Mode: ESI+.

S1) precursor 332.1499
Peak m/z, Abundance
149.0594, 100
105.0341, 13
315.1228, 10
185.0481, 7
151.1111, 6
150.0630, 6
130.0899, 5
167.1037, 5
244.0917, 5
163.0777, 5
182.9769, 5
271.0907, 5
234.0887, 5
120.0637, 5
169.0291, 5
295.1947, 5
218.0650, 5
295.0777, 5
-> Ion formula C18H22NO5+; adduct and structure open. Retention time: 0.9 min.
Annotated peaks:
105.0341 C7H5O+
149.0594 C9H9O2+
151.1111 C10H15O+
315.1228 C18H19O5+

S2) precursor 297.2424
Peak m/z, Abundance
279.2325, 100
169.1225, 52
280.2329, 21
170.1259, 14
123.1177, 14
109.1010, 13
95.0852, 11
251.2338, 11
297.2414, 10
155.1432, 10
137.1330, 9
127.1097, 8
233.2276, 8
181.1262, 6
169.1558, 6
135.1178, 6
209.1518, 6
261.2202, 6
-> Ion formula C18H33O3+; adduct and structure open. Retention time: 6.5 min.
Annotated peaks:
95.0852 C7H11+
109.1010 C8H13+
123.1177 C9H15+
135.1178 C10H15+
137.1330 C10H17+
155.1432 C10H19O+
169.1225 C10H17O2+
209.1518 C13H21O2+
233.2276 C17H29+
261.2202 C18H29O+
279.2325 C18H31O2+
297.2414 precursor

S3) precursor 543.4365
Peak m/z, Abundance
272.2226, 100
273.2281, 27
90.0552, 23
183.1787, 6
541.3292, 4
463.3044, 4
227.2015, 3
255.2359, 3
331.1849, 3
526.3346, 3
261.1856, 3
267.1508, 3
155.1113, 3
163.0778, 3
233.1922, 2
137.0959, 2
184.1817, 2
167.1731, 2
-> Ion formula C30H59N2O6+; adduct and structure open. Class: Carboxylic acids and derivatives. Retention time: 5.9 min.
Annotated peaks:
90.0552 C3H8NO2+
272.2226 C15H30NO3+

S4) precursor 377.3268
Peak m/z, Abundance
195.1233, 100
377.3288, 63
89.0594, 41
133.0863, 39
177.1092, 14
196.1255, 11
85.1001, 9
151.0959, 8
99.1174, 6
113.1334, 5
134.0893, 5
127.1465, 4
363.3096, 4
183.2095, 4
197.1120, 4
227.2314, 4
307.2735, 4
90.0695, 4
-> Likely formula C21H44O5 ([M+H]+, ion C21H45O5+). Retention time: 6.9 min.
Annotated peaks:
85.1001 C6H13+
99.1174 C7H15+
113.1334 C8H17+
151.0959 C6H15O4+
195.1233 C8H19O5+
363.3096 C20H43O5+
377.3288 precursor
Candidates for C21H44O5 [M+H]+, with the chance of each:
43% 2-[2-[2-(2-tridecoxyethoxy)ethoxy]ethoxy]ethanol, CCCCCCCCCCCCCOCCOCCOCCOCCO
5% 2-[2-[2-[2-(11-methyldodecoxy)ethoxy]ethoxy]ethoxy]ethanol, CC(C)CCCCCCCCCCOCCOCCOCCOCCO
52% none of these

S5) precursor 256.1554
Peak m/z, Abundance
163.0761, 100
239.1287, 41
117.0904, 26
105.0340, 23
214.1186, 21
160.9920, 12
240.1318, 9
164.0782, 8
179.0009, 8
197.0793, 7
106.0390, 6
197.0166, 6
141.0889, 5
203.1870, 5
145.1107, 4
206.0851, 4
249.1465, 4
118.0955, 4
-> Likely formula C13H18O4 ([M+NH4]+, ion C13H22NO4+). Class: Benzene and substituted derivatives. Retention time: 4.3 min.
Annotated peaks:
105.0340 C7H5O+
117.0904 C6H13O2+
163.0761 C10H11O2+
197.0793 C10H13O4+
239.1287 C13H19O4+

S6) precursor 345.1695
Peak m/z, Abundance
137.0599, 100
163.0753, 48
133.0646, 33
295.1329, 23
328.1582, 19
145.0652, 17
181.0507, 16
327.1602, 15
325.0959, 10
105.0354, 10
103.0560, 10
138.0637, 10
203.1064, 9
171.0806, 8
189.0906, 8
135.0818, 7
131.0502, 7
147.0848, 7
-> Ion formula C20H25O5+; adduct and structure open. Class: Dibenzylbutane lignans. Retention time: 3.0 min.
Annotated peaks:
131.0502 C9H7O+
133.0646 C9H9O+
135.0818 C9H11O+
137.0599 C8H9O2+
145.0652 C10H9O+
163.0753 C10H11O2+
171.0806 C12H11O+
181.0507 C9H9O4+
189.0906 C12H13O2+
203.1064 C13H15O2+
295.1329 C19H19O3+
327.1602 C20H23O4+

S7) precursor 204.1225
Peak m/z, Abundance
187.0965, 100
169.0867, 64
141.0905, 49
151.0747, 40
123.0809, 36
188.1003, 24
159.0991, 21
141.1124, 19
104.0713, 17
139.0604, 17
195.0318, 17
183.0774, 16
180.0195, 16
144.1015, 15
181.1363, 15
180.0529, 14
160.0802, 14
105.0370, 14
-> Ion formula C9H18NO4+; adduct and structure open. Retention time: 2.5 min.
Annotated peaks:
104.0713 C4H10NO2+
123.0809 C8H11O+
141.0905 C8H13O2+
144.1015 C7H14NO2+
151.0747 C9H11O2+
169.0867 C9H13O3+
187.0965 C9H15O4+

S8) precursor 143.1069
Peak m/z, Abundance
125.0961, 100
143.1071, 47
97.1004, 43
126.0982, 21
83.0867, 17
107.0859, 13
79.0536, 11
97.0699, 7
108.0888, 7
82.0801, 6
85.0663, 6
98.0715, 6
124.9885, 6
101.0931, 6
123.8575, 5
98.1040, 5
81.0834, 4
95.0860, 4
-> Likely formula C8H14O2 ([M+H]+, ion C8H15O2+). Retention time: 2.8 min.
Annotated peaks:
79.0536 C6H7+
83.0867 C6H11+
85.0663 C5H9O+
95.0860 C7H11+
97.1004 C7H13+
107.0859 C8H11+
125.0961 C8H13O+
143.1071 precursor
Candidates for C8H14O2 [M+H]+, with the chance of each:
11% CCCC1CCCC(=O)O1
11% gamma-Octanolactone, CCCCC1CCC(=O)O1
78% none of these

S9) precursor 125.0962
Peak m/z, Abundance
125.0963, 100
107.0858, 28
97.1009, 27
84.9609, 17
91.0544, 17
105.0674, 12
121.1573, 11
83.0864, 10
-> Ion formula C8H13O+; adduct and structure open. Retention time: 3.2 min.
Annotated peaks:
83.0864 C6H11+
91.0544 C7H7+
97.1009 C7H13+
107.0858 C8H11+
125.0963 precursor

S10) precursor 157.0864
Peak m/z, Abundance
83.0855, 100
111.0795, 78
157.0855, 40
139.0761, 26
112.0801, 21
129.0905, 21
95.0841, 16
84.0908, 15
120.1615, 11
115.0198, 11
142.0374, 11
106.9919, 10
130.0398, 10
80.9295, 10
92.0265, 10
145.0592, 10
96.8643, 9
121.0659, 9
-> Ion formula C8H13O3+; adduct and structure open. Retention time: 2.7 min.
Annotated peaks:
83.0855 C6H11+
95.0841 C7H11+
111.0795 C7H11O+
121.0659 C8H9O+
129.0905 C7H13O2+
139.0761 C8H11O2+
157.0855 precursor
Candidates, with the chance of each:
14% Suberic acid, O=C(O)CCCCCCC(=O)O as [M+H-H2O]+
7% 3,3,5-trimethyloxane-2,6-dione, CC1CC(C)(C)C(=O)OC1=O as [M+H]+
4% 3,3,5,5-tetramethyloxolane-2,4-dione, CC1(C)OC(=O)C(C)(C)C1=O as [M+H]+
75% none of these

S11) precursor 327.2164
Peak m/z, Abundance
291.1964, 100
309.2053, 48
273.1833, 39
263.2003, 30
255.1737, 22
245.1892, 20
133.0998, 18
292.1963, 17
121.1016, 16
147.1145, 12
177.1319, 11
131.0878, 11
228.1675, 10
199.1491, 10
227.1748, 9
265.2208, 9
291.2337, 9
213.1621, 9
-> Ion formula probably C18H31O5+. Retention time: 4.9 min.
Annotated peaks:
121.1016 C9H13+
133.0998 C10H13+
199.1491 C15H19+
213.1621 C16H21+
245.1892 C17H25O+
255.1737 C18H23O+
263.2003 C17H27O2+
273.1833 C18H25O2+
291.1964 C18H27O3+
309.2053 C18H29O4+

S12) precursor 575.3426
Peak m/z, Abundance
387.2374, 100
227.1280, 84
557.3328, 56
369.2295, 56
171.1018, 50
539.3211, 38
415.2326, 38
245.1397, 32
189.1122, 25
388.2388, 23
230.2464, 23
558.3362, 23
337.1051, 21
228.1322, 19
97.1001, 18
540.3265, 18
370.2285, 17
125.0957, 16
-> Likely formula C29H50O11 ([M+H]+, ion C29H51O11+). Retention time: 5.3 min.
Annotated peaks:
97.1001 C7H13+
125.0957 C8H13O+
171.1018 C9H15O3+
189.1122 C9H17O4+
227.1280 C12H19O4+
245.1397 C12H21O5+
369.2295 C20H33O6+
387.2374 C20H35O7+
415.2326 C21H35O8+
539.3211 C29H47O9+
557.3328 C29H49O10+

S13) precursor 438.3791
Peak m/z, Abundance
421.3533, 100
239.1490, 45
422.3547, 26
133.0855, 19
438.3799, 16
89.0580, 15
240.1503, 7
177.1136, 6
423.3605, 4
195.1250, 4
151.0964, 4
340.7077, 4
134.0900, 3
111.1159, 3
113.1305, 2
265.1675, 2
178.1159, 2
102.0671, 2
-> Likely formula C23H48O6 ([M+NH4]+, ion C23H52NO6+). Class: Organooxygen compounds. Retention time: 6.9 min.
Annotated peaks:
151.0964 C6H15O4+
239.1490 C10H23O6+
421.3533 C23H49O6+
438.3799 precursor
Candidates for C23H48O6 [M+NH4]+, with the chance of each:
37% 2-[2-[2-[2-(2-tridecoxyethoxy)ethoxy]ethoxy]ethoxy]ethanol, CCCCCCCCCCCCCOCCOCCOCCOCCOCCO
3% CCCCCCCCCCC(C)COCCOCCOCCOCCOCCO (in silico)
60% none of these

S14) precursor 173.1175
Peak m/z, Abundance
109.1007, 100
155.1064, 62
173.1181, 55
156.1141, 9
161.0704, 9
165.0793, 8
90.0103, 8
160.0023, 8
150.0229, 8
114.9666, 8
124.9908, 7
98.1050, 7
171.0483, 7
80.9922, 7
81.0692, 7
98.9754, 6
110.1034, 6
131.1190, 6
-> Likely formula C9H16O3 ([M+H]+, ion C9H17O3+). Retention time: 3.4 min.
Annotated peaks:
81.0692 C6H9+
109.1007 C8H13+
155.1064 C9H15O2+
173.1181 precursor

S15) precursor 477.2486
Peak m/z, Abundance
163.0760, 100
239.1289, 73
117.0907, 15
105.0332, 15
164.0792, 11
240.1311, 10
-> Ion formula C26H37O8+; adduct and structure open. Retention time: 4.2 min.
Annotated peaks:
105.0332 C7H5O+
117.0907 C6H13O2+
163.0760 C10H11O2+
239.1289 C13H19O4+

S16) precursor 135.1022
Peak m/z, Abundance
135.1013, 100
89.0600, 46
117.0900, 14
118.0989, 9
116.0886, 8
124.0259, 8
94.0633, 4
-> Likely formula C6H14O3 ([M+H]+, ion C6H15O3+). Retention time: 0.8 min.
Annotated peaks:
89.0600 C4H9O2+
117.0900 C6H13O2+
135.1013 precursor
Candidates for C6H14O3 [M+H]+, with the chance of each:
36% 2-(2-Ethoxyethoxy)ethanol, CCOCCOCCO
64% none of these

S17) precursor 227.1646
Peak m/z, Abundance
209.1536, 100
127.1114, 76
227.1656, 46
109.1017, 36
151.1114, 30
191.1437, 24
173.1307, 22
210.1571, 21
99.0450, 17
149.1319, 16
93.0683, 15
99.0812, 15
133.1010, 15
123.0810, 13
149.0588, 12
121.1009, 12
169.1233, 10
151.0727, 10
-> Ion formula C13H23O3+; adduct and structure open. Retention time: 3.0 min.
Annotated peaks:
99.0450 C5H7O2+
99.0812 C6H11O+
109.1017 C8H13+
121.1009 C9H13+
123.0810 C8H11O+
127.1114 C8H15O+
133.1010 C10H13+
149.1319 C11H17+
151.1114 C10H15O+
169.1233 C10H17O2+
191.1437 C13H19O+
209.1536 C13H21O2+
227.1656 precursor

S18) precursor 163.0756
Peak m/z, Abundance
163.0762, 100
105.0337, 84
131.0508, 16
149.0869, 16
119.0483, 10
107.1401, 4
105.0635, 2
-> Ion formula C10H11O2+; adduct and structure open. Possibly formed in the source. Retention time: 5.8 min.
Annotated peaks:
105.0337 C7H5O+
119.0483 C8H7O+
131.0508 C9H7O+
163.0762 precursor

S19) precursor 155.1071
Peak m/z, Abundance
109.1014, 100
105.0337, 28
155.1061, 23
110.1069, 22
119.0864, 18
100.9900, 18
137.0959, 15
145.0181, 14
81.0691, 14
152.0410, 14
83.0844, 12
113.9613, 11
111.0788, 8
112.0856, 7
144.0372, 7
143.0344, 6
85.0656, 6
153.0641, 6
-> Ion formula C9H15O2+; adduct and structure open. Retention time: 3.4 min.
Annotated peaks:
81.0691 C6H9+
83.0844 C6H11+
85.0656 C5H9O+
109.1014 C8H13+
119.0864 C9H11+
137.0959 C9H13O+
155.1061 precursor

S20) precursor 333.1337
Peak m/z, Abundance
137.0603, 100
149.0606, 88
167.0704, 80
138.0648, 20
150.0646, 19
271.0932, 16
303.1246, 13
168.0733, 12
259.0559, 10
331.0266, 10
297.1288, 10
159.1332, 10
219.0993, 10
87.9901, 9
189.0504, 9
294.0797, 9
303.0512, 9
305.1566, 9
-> Ion formula C18H21O6+; adduct and structure open. Retention time: 2.3 min.
Annotated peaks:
137.0603 C8H9O2+
149.0606 C9H9O2+
167.0704 C9H11O3+
303.1246 C17H19O5+

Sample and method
Species: Homo sapiens
Mass spectrometer: maXis (Bruker Daltonics maXis series)
Preparation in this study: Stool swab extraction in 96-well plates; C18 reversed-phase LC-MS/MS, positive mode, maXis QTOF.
Run details: material: human stool
Study: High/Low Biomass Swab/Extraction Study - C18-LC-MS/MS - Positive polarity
